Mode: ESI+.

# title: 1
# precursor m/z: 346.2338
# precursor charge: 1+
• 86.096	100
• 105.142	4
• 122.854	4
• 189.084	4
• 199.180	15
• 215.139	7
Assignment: C16H32N3O5+; most likely C16H31N3O5 as [M+H]+. No structure assigned. (p = 0.97). Retention 6.5 min.
Fragment ions: 215.139 C10H19N2O3+ (C6H13NO2 lost); 199.180 C11H23N2O+ (C5H9NO4 lost); 86.096 C5H12N+

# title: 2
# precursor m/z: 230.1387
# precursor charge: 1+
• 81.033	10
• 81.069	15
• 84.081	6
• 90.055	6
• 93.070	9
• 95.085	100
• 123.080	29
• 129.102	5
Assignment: Ion formula C11H20NO4+; adduct and structure open. (p = 0.98). Retention 6.6 min.
Fragment ions: 123.080 C8H11O+ (C3H9NO3 lost); 95.085 C7H11+ (C4H9NO4 lost); 93.070 C7H9+ (C4H11NO4 lost); 90.055 C3H8NO2+ (C8H12O2 lost); 84.081 C5H10N+ (C6H10O4 lost); 81.069 C6H9+ (C5H11NO4 lost); 81.033 C5H5O+ (C6H15NO3 lost)

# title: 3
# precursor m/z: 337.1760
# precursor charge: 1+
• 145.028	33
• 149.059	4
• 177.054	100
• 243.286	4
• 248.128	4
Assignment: C17H25N2O5+; most likely C17H24N2O5 as [M+H]+. No structure assigned. (p = 0.99). Retention 6.9 min.
Fragment ions: 177.054 C10H9O3+ (C7H16N2O2 lost); 145.028 C9H5O2+ (C8H20N2O3 lost)

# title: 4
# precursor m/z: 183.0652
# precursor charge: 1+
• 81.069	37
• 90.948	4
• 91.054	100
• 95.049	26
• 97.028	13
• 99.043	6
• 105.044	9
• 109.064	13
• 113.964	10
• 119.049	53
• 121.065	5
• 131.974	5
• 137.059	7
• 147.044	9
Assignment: C9H11O4+; most likely C9H10O4 as [M+H]+. No structure assigned. (p = 0.91). Retention 7.2 min.
Fragment ions: 147.044 C9H7O2+ (2 H2O lost); 137.059 C8H9O2+ (CH2O2 lost); 121.065 C8H9O+ (CH2O3 lost); 119.049 C8H7O+ (CH2O2 + H2O lost); 109.064 C7H9O+ (C2H2O3 lost); 99.043 C5H7O2+ (C4H4O2 lost); 97.028 C5H5O2+ (C4H6O2 lost); 95.049 C6H7O+ (C3H4O3 lost); 91.054 C7H7+ (C2H4O4 lost); 81.069 C6H9+ (C3H2O4 lost)

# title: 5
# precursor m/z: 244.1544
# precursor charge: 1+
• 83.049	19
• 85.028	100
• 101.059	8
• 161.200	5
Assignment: Ion formula C12H22NO4+; adduct and structure open. (p = 1.00). Retention 6.5 min.
Fragment ions: 101.059 C5H9O2+ (C7H13NO2 lost); 85.028 C4H5O2+ (C8H17NO2 lost); 83.049 C5H7O+ (C7H15NO3 lost)

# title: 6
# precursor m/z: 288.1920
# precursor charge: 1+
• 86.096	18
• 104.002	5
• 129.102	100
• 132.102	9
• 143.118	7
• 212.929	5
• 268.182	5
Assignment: C13H26N3O4+; most likely C13H25N3O4 as [M+H]+. No structure assigned. (p = 0.95). Retention 7.4 min.
Fragment ions: 143.118 C7H15N2O+ (C6H11NO3 lost); 132.102 C6H14NO2+ (C7H12N2O2 lost); 129.102 C6H13N2O+ (C7H13NO3 lost); 86.096 C5H12N+
Ranked candidates for C13H25N3O4 [M+H]+: Gly-Val-Leu, CC(C)CC(NC(=O)C(NC(=O)CN)C(C)C)C(=O)O 0.32; Gly-Val-Ile, CCC(C)C(NC(=O)C(NC(=O)CN)C(C)C)C(=O)O 0.07; none of these 0.61

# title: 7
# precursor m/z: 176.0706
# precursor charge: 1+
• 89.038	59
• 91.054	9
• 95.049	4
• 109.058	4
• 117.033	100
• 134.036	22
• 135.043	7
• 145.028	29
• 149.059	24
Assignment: Ion formula C10H10NO2+; adduct and structure open. (p = 0.97). Retention 7.2 min.
Fragment ions: 149.059 C9H9O2+ (HCN lost); 145.028 C9H5O2+ (CH5N lost); 135.043 C8H7O2+ (C2H3N lost); 134.036 C8H6O2+•; 117.033 C8H5O+ (C2H5NO lost); 95.049 C6H7O+ (C4H3NO lost); 91.054 C7H7+ (C3H3NO2 lost); 89.038 C7H5+ (C3H5NO2 lost)

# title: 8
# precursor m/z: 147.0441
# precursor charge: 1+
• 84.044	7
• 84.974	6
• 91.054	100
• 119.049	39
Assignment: Ion formula C9H7O2+; adduct and structure open. (p = 1.00). Retention 6.7 min.
Fragment ions: 119.049 C8H7O+ (CO lost); 91.054 C7H7+ (C2O2 lost)

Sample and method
Mass spectrometer: Orbitrap Fusion
Preparation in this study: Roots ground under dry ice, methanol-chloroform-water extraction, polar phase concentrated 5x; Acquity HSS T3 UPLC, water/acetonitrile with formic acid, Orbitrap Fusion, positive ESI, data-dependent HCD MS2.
Sample metadata: method: HSS T3 reversed-phase LC, positive ESI, Orbitrap Fusion; run type: pooled QC
Title: Sorghum Root Metabolomics
